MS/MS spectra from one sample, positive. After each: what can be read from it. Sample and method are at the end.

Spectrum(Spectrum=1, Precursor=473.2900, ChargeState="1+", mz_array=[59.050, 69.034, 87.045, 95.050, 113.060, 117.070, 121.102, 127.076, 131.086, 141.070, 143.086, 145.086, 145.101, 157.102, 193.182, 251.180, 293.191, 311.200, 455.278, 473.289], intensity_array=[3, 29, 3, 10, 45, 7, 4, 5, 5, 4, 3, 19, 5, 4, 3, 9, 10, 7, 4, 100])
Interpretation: Ion formula C28H41O6+; adduct and structure open. Likely class: Steroids and steroid derivatives. tR 5.5 min.
Peak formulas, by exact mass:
59.050 C3H7O+
69.034 C4H5O+
87.045 C4H7O2+
95.050 C6H7O+
113.060 C6H9O2+
117.070 C9H9+
121.102 C9H13+
127.076 C7H11O2+
131.086 C10H11+
141.070 C11H9+
143.086 C11H11+
145.086 C7H13O3+
145.101 C11H13+
157.102 C12H13+
251.180 C19H23+
293.191 C21H25O+
311.200 C21H27O2+
455.278 C28H39O5+ (loss of H2O)
473.289 C28H41O6+ (precursor)

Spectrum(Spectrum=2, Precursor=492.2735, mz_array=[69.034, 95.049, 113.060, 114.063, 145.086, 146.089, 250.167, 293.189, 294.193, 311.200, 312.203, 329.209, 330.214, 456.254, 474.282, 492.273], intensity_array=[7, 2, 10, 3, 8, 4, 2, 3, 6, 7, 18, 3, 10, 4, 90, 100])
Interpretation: Unassigned. tR 5.5 min.

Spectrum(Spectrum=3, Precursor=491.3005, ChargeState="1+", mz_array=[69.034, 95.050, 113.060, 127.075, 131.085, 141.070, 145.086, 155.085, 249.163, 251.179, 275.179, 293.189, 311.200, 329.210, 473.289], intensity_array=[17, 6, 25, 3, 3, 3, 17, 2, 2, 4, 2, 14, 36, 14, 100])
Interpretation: Ion formula C28H43O7+; adduct and structure open. Likely class: Steroids and steroid derivatives. tR 5.6 min.
Peak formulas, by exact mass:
69.034 C4H5O+
95.050 C6H7O+
113.060 C6H9O2+
145.086 C7H13O3+
251.179 C19H23+
311.200 C21H27O2+
329.210 C21H29O3+
473.289 C28H41O6+ (loss of H2O)

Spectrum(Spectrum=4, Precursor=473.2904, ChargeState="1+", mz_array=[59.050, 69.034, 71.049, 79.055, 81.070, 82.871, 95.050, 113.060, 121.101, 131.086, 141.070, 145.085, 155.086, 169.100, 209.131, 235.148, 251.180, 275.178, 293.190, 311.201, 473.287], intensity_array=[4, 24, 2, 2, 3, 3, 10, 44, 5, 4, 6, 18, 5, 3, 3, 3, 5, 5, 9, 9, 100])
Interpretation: Ion formula C28H41O6+; adduct and structure open. Likely class: Steroids and steroid derivatives. tR 5.6 min.
Peak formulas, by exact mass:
59.050 C3H7O+
69.034 C4H5O+
71.049 C4H7O+
79.055 C6H7+
81.070 C6H9+
95.050 C6H7O+
113.060 C6H9O2+
121.101 C9H13+
131.086 C10H11+
141.070 C11H9+
145.085 C7H13O3+
155.086 C12H11+
169.100 C13H13+
235.148 C18H19+
251.180 C19H23+
293.190 C21H25O+
311.201 C21H27O2+
473.287 C28H41O6+ (precursor)

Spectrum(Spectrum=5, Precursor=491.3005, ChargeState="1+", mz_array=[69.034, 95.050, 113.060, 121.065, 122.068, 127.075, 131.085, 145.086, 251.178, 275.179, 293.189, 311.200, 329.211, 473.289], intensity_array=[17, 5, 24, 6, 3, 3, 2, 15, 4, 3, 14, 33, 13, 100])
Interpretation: C28H43O7+; most likely C28H42O7 as [M+H]+. No structure assigned. Likely class: Steroids and steroid derivatives. tR 5.6 min.
Ranked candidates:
0.10 COC1CC(OC2CCC3(C)C(=CCC4C3C(=O)C3OC(C)C5CCC4(O)C35C)C2)OC(C)C1O as [M+H]+
0.08 COC1CC(OC2CCC3(C)C(=CCC4C3CC(O)C3(C)C(O)(C(C)=O)CCC43O)C2)OC(C)C1O as [M+H-H2O]+
0.06 COC1CC(OC2CCC3(C)C(=CCC4C3CCC3(C)C5C6COC43OC5CO6)C2)OC(C)C1O as [M+H]+
0.76 none of these
Peak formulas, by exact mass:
69.034 C4H5O+
95.050 C6H7O+
113.060 C6H9O2+
121.065 C8H9O+
145.086 C7H13O3+
311.200 C21H27O2+
329.211 C21H29O3+
473.289 C28H41O6+ (loss of H2O)

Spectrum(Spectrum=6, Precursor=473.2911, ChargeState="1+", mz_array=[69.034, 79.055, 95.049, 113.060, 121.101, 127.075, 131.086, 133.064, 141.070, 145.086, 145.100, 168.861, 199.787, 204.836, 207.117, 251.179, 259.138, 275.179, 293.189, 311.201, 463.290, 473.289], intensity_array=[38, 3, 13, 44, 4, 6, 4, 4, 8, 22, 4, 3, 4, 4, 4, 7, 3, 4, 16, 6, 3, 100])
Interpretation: Ion formula C28H41O6+; adduct and structure open. Likely class: Steroids and steroid derivatives. tR 5.6 min.
Peak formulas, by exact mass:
69.034 C4H5O+
79.055 C6H7+
95.049 C6H7O+
113.060 C6H9O2+
121.101 C9H13+
127.075 C7H11O2+
131.086 C10H11+
133.064 C9H9O+
141.070 C11H9+
145.086 C7H13O3+
207.117 C16H15+
251.179 C19H23+
311.201 C21H27O2+
473.289 C28H41O6+ (precursor)

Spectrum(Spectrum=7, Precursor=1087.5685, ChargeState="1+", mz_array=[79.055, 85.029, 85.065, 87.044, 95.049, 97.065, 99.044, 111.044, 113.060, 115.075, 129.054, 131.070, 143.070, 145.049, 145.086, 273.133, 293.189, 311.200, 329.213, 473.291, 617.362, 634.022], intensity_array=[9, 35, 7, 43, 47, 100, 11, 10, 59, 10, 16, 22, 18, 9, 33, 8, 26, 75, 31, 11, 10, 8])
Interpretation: Ion formula C54H87O22+; adduct and structure open. tR 5.6 min.
Peak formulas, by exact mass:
79.055 C6H7+
85.029 C4H5O2+
85.065 C5H9O+
87.044 C4H7O2+
95.049 C6H7O+
97.065 C6H9O+
99.044 C5H7O2+
111.044 C6H7O2+
113.060 C6H9O2+
115.075 C6H11O2+
129.054 C6H9O3+
131.070 C6H11O3+
143.070 C7H11O3+
145.049 C6H9O4+
145.086 C7H13O3+
273.133 C13H21O6+
293.189 C21H25O+
311.200 C21H27O2+
329.213 C21H29O3+
473.291 C28H41O6+

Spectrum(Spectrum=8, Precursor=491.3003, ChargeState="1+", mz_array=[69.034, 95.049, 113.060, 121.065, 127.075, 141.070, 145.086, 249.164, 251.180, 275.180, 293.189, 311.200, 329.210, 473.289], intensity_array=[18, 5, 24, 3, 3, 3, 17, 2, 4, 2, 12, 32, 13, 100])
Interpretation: Ion formula C28H43O7+; adduct and structure open. tR 5.6 min.
Peak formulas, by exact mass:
69.034 C4H5O+
95.049 C6H7O+
113.060 C6H9O2+
145.086 C7H13O3+
251.180 C19H23+
311.200 C21H27O2+
329.210 C21H29O3+
473.289 C28H41O6+ (loss of H2O)

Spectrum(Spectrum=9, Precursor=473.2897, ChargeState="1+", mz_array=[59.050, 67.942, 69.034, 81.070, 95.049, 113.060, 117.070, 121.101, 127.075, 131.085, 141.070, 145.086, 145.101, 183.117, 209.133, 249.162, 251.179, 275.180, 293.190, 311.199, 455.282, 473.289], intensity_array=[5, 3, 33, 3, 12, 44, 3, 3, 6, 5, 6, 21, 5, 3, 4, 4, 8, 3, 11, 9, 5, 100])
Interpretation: Ion formula C28H41O6+; adduct and structure open. Likely class: Steroids and steroid derivatives. tR 5.6 min.
Peak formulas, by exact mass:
59.050 C3H7O+
69.034 C4H5O+
81.070 C6H9+
95.049 C6H7O+
113.060 C6H9O2+
117.070 C9H9+
121.101 C9H13+
127.075 C7H11O2+
131.085 C10H11+
141.070 C11H9+
145.086 C7H13O3+
145.101 C11H13+
183.117 C14H15+
209.133 C16H17+
251.179 C19H23+
293.190 C21H25O+
311.199 C21H27O2+
473.289 C28H41O6+ (precursor)

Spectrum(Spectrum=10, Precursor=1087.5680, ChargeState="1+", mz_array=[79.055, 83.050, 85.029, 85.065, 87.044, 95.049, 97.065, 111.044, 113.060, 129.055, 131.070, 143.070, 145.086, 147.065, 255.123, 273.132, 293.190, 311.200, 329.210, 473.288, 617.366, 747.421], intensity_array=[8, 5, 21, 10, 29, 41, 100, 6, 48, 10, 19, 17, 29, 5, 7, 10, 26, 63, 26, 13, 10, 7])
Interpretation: Ion formula C54H87O22+; adduct and structure open. tR 5.6 min.
Peak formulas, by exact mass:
79.055 C6H7+
83.050 C5H7O+
85.029 C4H5O2+
85.065 C5H9O+
87.044 C4H7O2+
95.049 C6H7O+
97.065 C6H9O+
111.044 C6H7O2+
113.060 C6H9O2+
129.055 C6H9O3+
131.070 C6H11O3+
143.070 C7H11O3+
145.086 C7H13O3+
147.065 C6H11O4+
255.123 C13H19O5+
273.132 C13H21O6+
293.190 C21H25O+
311.200 C21H27O2+
329.210 C21H29O3+
473.288 C28H41O6+

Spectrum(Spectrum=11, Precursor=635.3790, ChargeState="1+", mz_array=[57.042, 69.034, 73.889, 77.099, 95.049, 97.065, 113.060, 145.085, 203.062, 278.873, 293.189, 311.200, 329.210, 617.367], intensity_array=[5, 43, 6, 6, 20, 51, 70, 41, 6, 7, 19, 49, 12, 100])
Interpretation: C35H55O10+; most likely C35H54O10 as [M+H]+. No structure assigned. Likely class: Steroids and steroid derivatives. tR 5.6 min.
Ranked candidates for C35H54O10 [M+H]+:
0.08 COC1CC(OC2CCC3(C)C(=CCC4C3C(OC(C)=O)C(OC(=O)CC(C)C)C3(C)C(C(C)=O)CCC43O)C2)OC(C)C1O
0.05 COC1CC(OC2C(C)OC(OC3CCC4(C)C(=CCC5C4CCC46C(=O)OC(C)C4CCC56O)C3)CC2OC)OC(C)C1O
0.87 none of these
Peak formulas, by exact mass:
69.034 C4H5O+
95.049 C6H7O+
97.065 C6H9O+
113.060 C6H9O2+
145.085 C7H13O3+
311.200 C21H27O2+
329.210 C21H29O3+
617.367 C35H53O9+ (loss of H2O)

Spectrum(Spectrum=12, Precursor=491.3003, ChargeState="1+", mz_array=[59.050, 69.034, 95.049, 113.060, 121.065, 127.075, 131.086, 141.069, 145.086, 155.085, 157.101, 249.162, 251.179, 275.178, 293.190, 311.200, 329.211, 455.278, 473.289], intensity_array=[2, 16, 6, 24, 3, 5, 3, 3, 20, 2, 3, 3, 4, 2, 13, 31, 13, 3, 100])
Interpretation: C28H43O7+; most likely C28H42O7 as [M+H]+. No structure assigned. Likely class: Steroids and steroid derivatives. tR 5.6 min.
Ranked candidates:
0.10 COC1CC(OC2CCC3(C)C(=CCC4C3C(=O)C3OC(C)C5CCC4(O)C35C)C2)OC(C)C1O as [M+H]+
0.08 COC1CC(OC2CCC3(C)C(=CCC4C3CC(O)C3(C)C(O)(C(C)=O)CCC43O)C2)OC(C)C1O as [M+H-H2O]+
0.06 COC1CC(OC2CCC3(C)C(=CCC4C3CCC3(C)C5C6COC43OC5CO6)C2)OC(C)C1O as [M+H]+
0.76 none of these
Peak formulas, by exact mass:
69.034 C4H5O+
95.049 C6H7O+
113.060 C6H9O2+
127.075 C7H11O2+
145.086 C7H13O3+
251.179 C19H23+
311.200 C21H27O2+
329.211 C21H29O3+
473.289 C28H41O6+ (loss of H2O)

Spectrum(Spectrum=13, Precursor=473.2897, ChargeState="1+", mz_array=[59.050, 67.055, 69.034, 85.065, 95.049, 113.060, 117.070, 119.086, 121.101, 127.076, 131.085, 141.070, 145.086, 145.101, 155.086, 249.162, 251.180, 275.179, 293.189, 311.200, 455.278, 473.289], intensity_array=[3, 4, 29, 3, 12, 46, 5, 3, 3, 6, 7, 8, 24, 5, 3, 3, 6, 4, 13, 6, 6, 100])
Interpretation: Ion formula C28H41O6+; adduct and structure open. Likely class: Steroids and steroid derivatives. tR 5.6 min.
Peak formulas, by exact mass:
59.050 C3H7O+
67.055 C5H7+
69.034 C4H5O+
85.065 C5H9O+
95.049 C6H7O+
113.060 C6H9O2+
117.070 C9H9+
119.086 C9H11+
121.101 C9H13+
127.076 C7H11O2+
131.085 C10H11+
141.070 C11H9+
145.086 C7H13O3+
145.101 C11H13+
155.086 C12H11+
251.180 C19H23+
293.189 C21H25O+
311.200 C21H27O2+
455.278 C28H39O5+ (loss of H2O)
473.289 C28H41O6+ (precursor)

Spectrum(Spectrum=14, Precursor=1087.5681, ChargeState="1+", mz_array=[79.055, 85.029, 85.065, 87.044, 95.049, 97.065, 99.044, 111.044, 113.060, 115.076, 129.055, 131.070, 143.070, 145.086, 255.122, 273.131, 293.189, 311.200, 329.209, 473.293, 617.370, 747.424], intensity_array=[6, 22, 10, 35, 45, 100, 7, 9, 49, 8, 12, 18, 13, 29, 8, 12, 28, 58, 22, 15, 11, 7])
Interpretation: Ion formula C54H87O22+; adduct and structure open. tR 5.6 min.
Peak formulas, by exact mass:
79.055 C6H7+
85.029 C4H5O2+
85.065 C5H9O+
87.044 C4H7O2+
95.049 C6H7O+
97.065 C6H9O+
99.044 C5H7O2+
111.044 C6H7O2+
113.060 C6H9O2+
115.076 C6H11O2+
129.055 C6H9O3+
131.070 C6H11O3+
143.070 C7H11O3+
145.086 C7H13O3+
255.122 C13H19O5+
293.189 C21H25O+
311.200 C21H27O2+
473.293 C28H41O6+
617.370 C35H53O9+

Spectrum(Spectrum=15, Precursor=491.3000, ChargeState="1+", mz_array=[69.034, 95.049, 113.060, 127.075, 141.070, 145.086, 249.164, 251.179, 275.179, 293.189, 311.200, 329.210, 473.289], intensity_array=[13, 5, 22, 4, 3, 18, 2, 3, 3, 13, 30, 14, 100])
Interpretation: C28H43O7+; most likely C28H42O7 as [M+H]+. No structure assigned. Likely class: Steroids and steroid derivatives. tR 5.6 min.
Ranked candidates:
0.10 COC1CC(OC2CCC3(C)C(=CCC4C3C(=O)C3OC(C)C5CCC4(O)C35C)C2)OC(C)C1O as [M+H]+
0.08 COC1CC(OC2CCC3(C)C(=CCC4C3CC(O)C3(C)C(O)(C(C)=O)CCC43O)C2)OC(C)C1O as [M+H-H2O]+
0.06 COC1CC(OC2CCC3(C)C(=CCC4C3CCC3(C)C5C6COC43OC5CO6)C2)OC(C)C1O as [M+H]+
0.76 none of these
Peak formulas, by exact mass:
69.034 C4H5O+
95.049 C6H7O+
113.060 C6H9O2+
145.086 C7H13O3+
311.200 C21H27O2+
329.210 C21H29O3+
473.289 C28H41O6+ (loss of H2O)

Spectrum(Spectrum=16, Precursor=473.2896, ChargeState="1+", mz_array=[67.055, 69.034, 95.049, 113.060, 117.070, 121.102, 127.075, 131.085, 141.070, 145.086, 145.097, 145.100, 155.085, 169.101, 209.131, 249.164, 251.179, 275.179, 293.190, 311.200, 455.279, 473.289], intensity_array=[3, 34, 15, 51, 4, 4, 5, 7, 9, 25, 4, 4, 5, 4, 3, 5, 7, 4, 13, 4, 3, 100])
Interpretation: Ion formula C28H41O6+; adduct and structure open. Likely class: Steroids and steroid derivatives. tR 5.6 min.
Peak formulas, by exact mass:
67.055 C5H7+
69.034 C4H5O+
95.049 C6H7O+
113.060 C6H9O2+
117.070 C9H9+
121.102 C9H13+
127.075 C7H11O2+
131.085 C10H11+
141.070 C11H9+
145.086 C7H13O3+
155.085 C12H11+
169.101 C13H13+
249.164 C19H21+
251.179 C19H23+
293.190 C21H25O+
311.200 C21H27O2+
455.279 C28H39O5+ (loss of H2O)
473.289 C28H41O6+ (precursor)

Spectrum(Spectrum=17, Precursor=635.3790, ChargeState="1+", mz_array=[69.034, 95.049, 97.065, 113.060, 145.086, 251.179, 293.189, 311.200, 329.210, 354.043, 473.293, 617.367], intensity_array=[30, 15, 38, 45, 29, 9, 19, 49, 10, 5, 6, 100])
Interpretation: C35H55O10+; most likely C35H54O10 as [M+H]+. No structure assigned. tR 5.7 min.
Ranked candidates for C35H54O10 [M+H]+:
0.08 COC1CC(OC2CCC3(C)C(=CCC4C3C(OC(C)=O)C(OC(=O)CC(C)C)C3(C)C(C(C)=O)CCC43O)C2)OC(C)C1O
0.05 COC1CC(OC2C(C)OC(OC3CCC4(C)C(=CCC5C4CCC46C(=O)OC(C)C4CCC56O)C3)CC2OC)OC(C)C1O
0.87 none of these
Peak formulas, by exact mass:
69.034 C4H5O+
95.049 C6H7O+
97.065 C6H9O+
113.060 C6H9O2+
145.086 C7H13O3+
251.179 C19H23+
293.189 C21H25O+
311.200 C21H27O2+
329.210 C21H29O3+
473.293 C28H41O6+
617.367 C35H53O9+ (loss of H2O)

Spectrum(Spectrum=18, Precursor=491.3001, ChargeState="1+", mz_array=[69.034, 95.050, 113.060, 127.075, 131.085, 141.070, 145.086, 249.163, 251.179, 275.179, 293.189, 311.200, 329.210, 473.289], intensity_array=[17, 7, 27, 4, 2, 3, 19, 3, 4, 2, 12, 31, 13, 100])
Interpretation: Ion formula C28H43O7+; adduct and structure open. Likely class: Steroids and steroid derivatives. tR 5.7 min.
Peak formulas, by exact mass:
69.034 C4H5O+
95.050 C6H7O+
113.060 C6H9O2+
145.086 C7H13O3+
251.179 C19H23+
311.200 C21H27O2+
329.210 C21H29O3+
473.289 C28H41O6+ (loss of H2O)

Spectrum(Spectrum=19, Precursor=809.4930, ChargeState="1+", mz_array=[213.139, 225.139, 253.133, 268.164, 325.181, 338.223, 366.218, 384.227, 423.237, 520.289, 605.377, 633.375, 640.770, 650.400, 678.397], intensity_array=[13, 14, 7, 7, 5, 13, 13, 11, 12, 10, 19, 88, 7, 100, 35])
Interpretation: No confident match or formula. tR 5.7 min.

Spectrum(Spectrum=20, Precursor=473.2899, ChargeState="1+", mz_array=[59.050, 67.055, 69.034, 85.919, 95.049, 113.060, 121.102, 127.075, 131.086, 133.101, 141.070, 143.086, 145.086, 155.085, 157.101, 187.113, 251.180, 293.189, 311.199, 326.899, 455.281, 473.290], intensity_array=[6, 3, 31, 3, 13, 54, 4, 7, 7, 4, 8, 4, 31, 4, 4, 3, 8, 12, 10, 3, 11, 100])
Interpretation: Ion formula C28H41O6+; adduct and structure open. Likely class: Steroids and steroid derivatives. tR 5.7 min.
Peak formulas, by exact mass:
59.050 C3H7O+
67.055 C5H7+
69.034 C4H5O+
95.049 C6H7O+
113.060 C6H9O2+
121.102 C9H13+
127.075 C7H11O2+
131.086 C10H11+
133.101 C10H13+
141.070 C11H9+
143.086 C11H11+
145.086 C7H13O3+
155.085 C12H11+
157.101 C12H13+
187.113 C13H15O+
251.180 C19H23+
293.189 C21H25O+
311.199 C21H27O2+
455.281 C28H39O5+ (loss of H2O)
473.290 C28H41O6+ (precursor)

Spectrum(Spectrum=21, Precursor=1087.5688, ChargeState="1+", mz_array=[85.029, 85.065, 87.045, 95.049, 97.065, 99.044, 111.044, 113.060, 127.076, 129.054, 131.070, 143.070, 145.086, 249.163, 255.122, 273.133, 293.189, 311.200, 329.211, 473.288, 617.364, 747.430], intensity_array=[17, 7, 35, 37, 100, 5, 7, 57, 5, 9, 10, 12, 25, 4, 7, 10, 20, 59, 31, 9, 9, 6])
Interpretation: Ion formula C54H87O22+; adduct and structure open. tR 5.7 min.
Peak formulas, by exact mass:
85.029 C4H5O2+
85.065 C5H9O+
87.045 C4H7O2+
95.049 C6H7O+
97.065 C6H9O+
99.044 C5H7O2+
111.044 C6H7O2+
113.060 C6H9O2+
127.076 C7H11O2+
129.054 C6H9O3+
131.070 C6H11O3+
143.070 C7H11O3+
145.086 C7H13O3+
249.163 C19H21+
255.122 C13H19O5+
273.133 C13H21O6+
293.189 C21H25O+
311.200 C21H27O2+
329.211 C21H29O3+
473.288 C28H41O6+
747.430 C41H63O12+

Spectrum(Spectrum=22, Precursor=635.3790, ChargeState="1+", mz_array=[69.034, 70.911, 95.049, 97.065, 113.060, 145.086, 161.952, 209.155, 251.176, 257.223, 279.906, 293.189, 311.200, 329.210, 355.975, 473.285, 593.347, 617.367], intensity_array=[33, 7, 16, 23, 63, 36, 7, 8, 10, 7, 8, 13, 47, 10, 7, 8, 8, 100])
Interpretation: C35H55O10+; most likely C35H54O10 as [M+H]+. No structure assigned. tR 5.7 min.
Ranked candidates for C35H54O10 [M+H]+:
0.08 COC1CC(OC2CCC3(C)C(=CCC4C3C(OC(C)=O)C(OC(=O)CC(C)C)C3(C)C(C(C)=O)CCC43O)C2)OC(C)C1O
0.05 COC1CC(OC2C(C)OC(OC3CCC4(C)C(=CCC5C4CCC46C(=O)OC(C)C4CCC56O)C3)CC2OC)OC(C)C1O
0.87 none of these
Peak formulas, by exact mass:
69.034 C4H5O+
95.049 C6H7O+
97.065 C6H9O+
113.060 C6H9O2+
145.086 C7H13O3+
293.189 C21H25O+
311.200 C21H27O2+
617.367 C35H53O9+ (loss of H2O)

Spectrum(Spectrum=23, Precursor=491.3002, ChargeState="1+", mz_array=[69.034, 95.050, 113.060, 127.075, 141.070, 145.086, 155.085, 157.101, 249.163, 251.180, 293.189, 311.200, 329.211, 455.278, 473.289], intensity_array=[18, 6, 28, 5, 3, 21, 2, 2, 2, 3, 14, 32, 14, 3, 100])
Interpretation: Ion formula C28H43O7+; adduct and structure open. Likely class: Steroids and steroid derivatives. tR 5.7 min.
Peak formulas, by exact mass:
69.034 C4H5O+
95.050 C6H7O+
113.060 C6H9O2+
127.075 C7H11O2+
145.086 C7H13O3+
311.200 C21H27O2+
329.211 C21H29O3+
473.289 C28H41O6+ (loss of H2O)

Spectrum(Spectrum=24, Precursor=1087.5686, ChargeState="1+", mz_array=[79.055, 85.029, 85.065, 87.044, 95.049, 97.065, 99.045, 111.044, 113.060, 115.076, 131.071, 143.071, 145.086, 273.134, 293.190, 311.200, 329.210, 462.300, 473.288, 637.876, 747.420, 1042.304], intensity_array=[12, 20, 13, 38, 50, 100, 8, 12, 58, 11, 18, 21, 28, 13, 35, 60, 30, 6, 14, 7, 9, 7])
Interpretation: Ion formula C54H87O22+; adduct and structure open. tR 5.7 min.
Peak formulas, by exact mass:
79.055 C6H7+
85.029 C4H5O2+
85.065 C5H9O+
87.044 C4H7O2+
95.049 C6H7O+
97.065 C6H9O+
111.044 C6H7O2+
113.060 C6H9O2+
115.076 C6H11O2+
131.071 C6H11O3+
143.071 C7H11O3+
145.086 C7H13O3+
273.134 C13H21O6+
293.190 C21H25O+
311.200 C21H27O2+
329.210 C21H29O3+
747.420 C37H63O15+

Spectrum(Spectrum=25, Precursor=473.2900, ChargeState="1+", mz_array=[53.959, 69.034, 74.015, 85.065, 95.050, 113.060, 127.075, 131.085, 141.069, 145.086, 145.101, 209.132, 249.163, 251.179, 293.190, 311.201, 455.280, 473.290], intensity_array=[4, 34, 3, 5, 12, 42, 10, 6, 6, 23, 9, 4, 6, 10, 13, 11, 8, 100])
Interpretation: Ion formula C28H41O6+; adduct and structure open. Likely class: Steroids and steroid derivatives. tR 5.7 min.
Peak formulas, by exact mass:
69.034 C4H5O+
85.065 C5H9O+
95.050 C6H7O+
113.060 C6H9O2+
127.075 C7H11O2+
131.085 C10H11+
141.069 C11H9+
145.086 C7H13O3+
145.101 C11H13+
209.132 C16H17+
249.163 C19H21+
251.179 C19H23+
293.190 C21H25O+
311.201 C21H27O2+
455.280 C28H39O5+ (loss of H2O)
473.290 C28H41O6+ (precursor)

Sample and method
Source: Stapelia
Mass spectrometer: Orbitrap Fusion
Setting: botanical garden, adult live plants
Material: flower
Project: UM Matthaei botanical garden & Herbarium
